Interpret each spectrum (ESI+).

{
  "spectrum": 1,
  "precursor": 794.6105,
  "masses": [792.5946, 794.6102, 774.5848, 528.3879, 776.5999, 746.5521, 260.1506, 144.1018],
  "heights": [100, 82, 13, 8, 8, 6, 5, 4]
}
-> Not annotated. tR 1192 s.

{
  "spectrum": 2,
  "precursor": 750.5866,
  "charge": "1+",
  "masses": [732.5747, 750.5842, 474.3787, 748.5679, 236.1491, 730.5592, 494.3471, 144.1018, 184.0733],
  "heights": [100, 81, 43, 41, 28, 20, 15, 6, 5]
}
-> Best formula C44H79NO8 as [M+H]+; not identified further. tR 1181 s.
Peaks:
  144.1018 C7H14NO2+
  236.1491 C10H22NO5+
  474.3787 C26H52NO6+
  494.3471 C28H48NO6+
  732.5747 C44H78NO7+
  750.5842 C44H80NO8+ precursor

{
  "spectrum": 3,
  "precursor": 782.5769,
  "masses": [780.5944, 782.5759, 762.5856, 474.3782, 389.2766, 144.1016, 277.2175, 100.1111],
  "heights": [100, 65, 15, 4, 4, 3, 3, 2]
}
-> No confident match or formula. tR 1188 s.

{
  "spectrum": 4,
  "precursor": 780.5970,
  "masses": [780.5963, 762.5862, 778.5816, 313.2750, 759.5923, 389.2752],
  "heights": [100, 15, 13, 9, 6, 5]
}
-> No confident match or formula. tR 1191 s.

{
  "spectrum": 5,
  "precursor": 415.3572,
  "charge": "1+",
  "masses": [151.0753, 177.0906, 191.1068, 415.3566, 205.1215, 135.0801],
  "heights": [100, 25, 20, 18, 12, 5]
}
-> Best ion formula, uncertain: C28H47O2+. Class: Prenol lipids. Estimated probability 0.87. tR 1193 s.
Peaks:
  135.0801 C9H11O+
  151.0753 C9H11O2+
  177.0906 C11H13O2+
  191.1068 C12H15O2+
  205.1215 C13H17O2+
  415.3566 C28H47O2+ precursor

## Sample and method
Source: Dictyota pulchella
Mass spectrometer: impact II
Preparation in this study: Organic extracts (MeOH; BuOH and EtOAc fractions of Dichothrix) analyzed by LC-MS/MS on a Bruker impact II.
Dataset: Sea Urchin Feeding studies
Keywords: cyanobacteria, algae, sea urchin, molassamide, dictyol B
Accession: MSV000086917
